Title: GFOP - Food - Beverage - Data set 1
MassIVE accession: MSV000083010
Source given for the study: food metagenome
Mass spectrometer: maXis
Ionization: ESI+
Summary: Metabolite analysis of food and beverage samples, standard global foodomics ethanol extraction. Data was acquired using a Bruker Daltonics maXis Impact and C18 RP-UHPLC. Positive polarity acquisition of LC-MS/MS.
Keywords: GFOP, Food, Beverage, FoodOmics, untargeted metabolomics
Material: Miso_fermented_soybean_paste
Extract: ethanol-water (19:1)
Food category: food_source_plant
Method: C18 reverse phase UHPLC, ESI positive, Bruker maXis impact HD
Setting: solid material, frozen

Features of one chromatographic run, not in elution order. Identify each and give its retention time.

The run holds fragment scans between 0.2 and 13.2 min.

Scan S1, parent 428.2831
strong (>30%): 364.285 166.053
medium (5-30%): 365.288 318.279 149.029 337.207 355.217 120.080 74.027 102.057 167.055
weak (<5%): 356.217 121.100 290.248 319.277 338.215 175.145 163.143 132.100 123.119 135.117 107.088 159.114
Likely formula C23H41NO4S ([M+H]+, ion C23H42NO4S+). Class: Carboxylic acids and derivatives. Estimated probability 0.97. It comes off at 435 s.

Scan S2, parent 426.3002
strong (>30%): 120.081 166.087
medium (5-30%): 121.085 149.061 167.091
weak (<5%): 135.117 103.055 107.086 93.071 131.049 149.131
Likely formula C27H39NO3 ([M+H]+, ion C27H40NO3+). Class: Carboxylic acids and derivatives. Estimated probability 0.99. It comes off at 492 s.

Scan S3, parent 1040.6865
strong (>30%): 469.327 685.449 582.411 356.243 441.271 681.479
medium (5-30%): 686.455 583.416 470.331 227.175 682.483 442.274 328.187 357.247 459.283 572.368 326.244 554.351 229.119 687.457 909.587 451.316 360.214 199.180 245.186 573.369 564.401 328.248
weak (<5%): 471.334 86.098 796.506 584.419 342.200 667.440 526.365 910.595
The ion is best explained as C52H94N7O14+. It comes off at 482 s.

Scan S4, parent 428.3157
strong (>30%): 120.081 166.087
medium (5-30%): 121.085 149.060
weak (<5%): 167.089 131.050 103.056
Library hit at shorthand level: FA 18:2 amide of phenylalanine | C27H41NO3 | [M+H]+. It comes off at 512 s.

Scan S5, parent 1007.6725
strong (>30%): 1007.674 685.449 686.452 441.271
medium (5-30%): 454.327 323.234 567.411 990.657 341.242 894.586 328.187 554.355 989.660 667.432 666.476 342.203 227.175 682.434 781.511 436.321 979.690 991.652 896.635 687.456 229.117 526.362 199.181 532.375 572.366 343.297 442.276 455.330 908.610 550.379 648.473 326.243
Likely formula C51H90N8O12 ([M+H]+, ion C51H91N8O12+). Estimated probability 0.96. It comes off at 520 s.

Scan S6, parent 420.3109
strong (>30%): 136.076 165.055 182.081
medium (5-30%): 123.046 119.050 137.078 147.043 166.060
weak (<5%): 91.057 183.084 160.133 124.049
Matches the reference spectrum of Tyr-C16:0. Formula C25H41NO4, ion [M+H]+, structure CCCCCCCCCCCCCCCC(=O)NC(Cc1ccc(O)cc1)C(=O)O. Chain, branch and double-bond positions are not determined. Compound class: Organic acids and derivatives > Carboxylic acids and derivatives. It comes off at 483 s.

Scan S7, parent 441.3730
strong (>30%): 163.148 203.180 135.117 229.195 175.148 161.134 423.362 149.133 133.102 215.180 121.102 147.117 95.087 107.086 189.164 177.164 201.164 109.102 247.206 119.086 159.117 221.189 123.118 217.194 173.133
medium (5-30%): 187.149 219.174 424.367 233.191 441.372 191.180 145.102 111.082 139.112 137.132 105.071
Neutral formula C30H48O2 ([M+H]+); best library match Soyaspongenol C, SMILES CC1(C)C=CC2(C)CCC3(C)C(=CCC4C5(C)CCC(O)C(C)(CO)C5CCC43C)C2C1. It comes off at 465 s.

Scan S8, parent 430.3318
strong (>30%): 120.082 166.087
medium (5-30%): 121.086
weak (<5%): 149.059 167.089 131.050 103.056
Likely formula C27H43NO3 ([M+H]+, ion C27H44NO3+). Estimated probability 1.00. It comes off at 537 s.

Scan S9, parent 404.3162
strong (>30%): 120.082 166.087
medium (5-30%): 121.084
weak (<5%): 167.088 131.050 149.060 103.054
C25H41NO3, seen as [M+H]+. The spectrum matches Phe-C16:0, CCCCCCCCCCCCCCCC(=O)NC(Cc1ccccc1)C(=O)O (MSI level 2). Ambiguous: FA 16:0 amide of phenylalanine fits too. It comes off at 529 s.

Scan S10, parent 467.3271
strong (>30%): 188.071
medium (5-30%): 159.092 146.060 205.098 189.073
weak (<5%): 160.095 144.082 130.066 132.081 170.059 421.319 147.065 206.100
C29H42N2O3, seen as [M+H]+: FA 18:2 amide of tryptophan. Class: N-acyl amide. It comes off at 500 s.

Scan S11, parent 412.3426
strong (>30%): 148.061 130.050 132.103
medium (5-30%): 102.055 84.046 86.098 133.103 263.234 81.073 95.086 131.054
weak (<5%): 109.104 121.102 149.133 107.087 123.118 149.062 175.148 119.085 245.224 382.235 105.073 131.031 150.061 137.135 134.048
Ion formula C24H46NO4+; adduct and structure open. Class: Carboxylic acids and derivatives. Estimated probability 0.97. It comes off at 445 s.

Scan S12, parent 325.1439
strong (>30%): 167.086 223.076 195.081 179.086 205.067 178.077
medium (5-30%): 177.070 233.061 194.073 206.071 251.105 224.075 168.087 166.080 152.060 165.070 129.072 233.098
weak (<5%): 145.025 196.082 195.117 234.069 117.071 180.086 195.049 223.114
Likely formula C20H20O4 ([M+H]+, ion C20H21O4+). Estimated probability 0.94. It comes off at 425 s.
Chance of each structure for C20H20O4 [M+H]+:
34% diethyl (E)-2,3-diphenylbut-2-enedioate, CCOC(=O)C(=C(C(=O)OCC)c1ccccc1)c1ccccc1
66% none of these

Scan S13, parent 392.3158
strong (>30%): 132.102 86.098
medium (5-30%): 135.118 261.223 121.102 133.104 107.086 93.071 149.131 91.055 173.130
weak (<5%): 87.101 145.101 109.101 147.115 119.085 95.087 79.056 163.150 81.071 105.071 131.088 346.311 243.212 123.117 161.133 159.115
Lipid FA 18:3 amide of leucine (C24H41NO3, [M+H]+), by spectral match. It comes off at 492 s.

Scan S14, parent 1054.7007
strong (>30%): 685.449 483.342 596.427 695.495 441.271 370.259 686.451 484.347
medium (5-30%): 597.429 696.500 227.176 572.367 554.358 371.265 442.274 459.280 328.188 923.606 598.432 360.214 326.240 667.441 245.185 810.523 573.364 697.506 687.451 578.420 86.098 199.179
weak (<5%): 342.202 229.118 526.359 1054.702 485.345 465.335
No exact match. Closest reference: Surfactin C, CC(C)CCCCCCCCCC1CC(=O)NC(CCC(=O)O)C(=O)NC(CC(C)C)C(=O)NC(CC(C)C)C(=O)NC(C(C)C)C(=O)NC(CC(=O)O)C(=O)NC(CC(C)C)C(=O)NC(CC(C)C)C(=O)O1 ([M+H]+ 1036.6904), shifted by +18.0106 (+H2O). That gives C53H96N7O14+. The scaffold is a hypothesis. It comes off at 496 s.

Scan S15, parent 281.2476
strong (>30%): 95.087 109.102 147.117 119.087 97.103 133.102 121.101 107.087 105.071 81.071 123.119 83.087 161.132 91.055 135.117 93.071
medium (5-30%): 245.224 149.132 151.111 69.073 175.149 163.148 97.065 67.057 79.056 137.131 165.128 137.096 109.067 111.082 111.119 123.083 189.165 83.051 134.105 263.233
Ion formula C18H33O2+; adduct and structure open. Class: Fatty Acyls. Estimated probability 1.00. It comes off at 438 s.

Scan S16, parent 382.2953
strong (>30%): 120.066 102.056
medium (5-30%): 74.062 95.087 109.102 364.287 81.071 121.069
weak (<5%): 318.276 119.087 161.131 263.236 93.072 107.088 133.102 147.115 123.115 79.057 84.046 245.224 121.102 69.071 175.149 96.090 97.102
Ion formula C22H40NO4+; adduct and structure open. Estimated probability 1.00. It comes off at 457 s.

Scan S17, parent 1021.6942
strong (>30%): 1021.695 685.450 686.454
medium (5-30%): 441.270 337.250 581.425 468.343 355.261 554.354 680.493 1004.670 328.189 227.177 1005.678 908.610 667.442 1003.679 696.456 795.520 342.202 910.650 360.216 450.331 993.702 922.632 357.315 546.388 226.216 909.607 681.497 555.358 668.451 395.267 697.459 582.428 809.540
Tentative: Lichenysin C14 (C52H92N8O12, [M+H]+), CCCCCCCCCCCCCC1CC(=O)NC(CCC(N)=O)C(=O)NC(CC(C)C)C(=O)NC(CC(C)C)C(=O)NC(CC)C(=O)NC(CC(=O)O)C(=O)NC(CCC)C(=O)NC(C(C)CC)C(=O)O1, or a close isomer. Chain, branch and double-bond positions are not determined. It comes off at 536 s.

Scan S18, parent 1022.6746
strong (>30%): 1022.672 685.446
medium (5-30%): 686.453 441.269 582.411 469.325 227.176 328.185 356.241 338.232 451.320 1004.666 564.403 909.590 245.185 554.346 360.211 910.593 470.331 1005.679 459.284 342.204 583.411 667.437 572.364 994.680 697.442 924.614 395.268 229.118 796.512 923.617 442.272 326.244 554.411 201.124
Tentative: Surfactin B (C52H91N7O13, [M+H]+), CC(C)CCCCCCCCC1CC(=O)NC(CCC(=O)O)C(=O)NC(CC(C)C)C(=O)NC(CC(C)C)C(=O)NC(C(C)C)C(=O)NC(CC(=O)O)C(=O)NC(CC(C)C)C(=O)NC(CC(C)C)C(=O)O1, or a close isomer. Chain isomers are possible. Class: Organic acids and derivatives > Peptidomimetics. It comes off at 531 s.

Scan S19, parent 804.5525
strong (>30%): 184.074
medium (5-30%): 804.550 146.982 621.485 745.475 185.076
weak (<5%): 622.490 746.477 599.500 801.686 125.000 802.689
Lipid PC 38:7 (C46H78NO8P, [M+H]+); chains and positions are not fixed. Estimated probability 0.94. It comes off at 576 s.
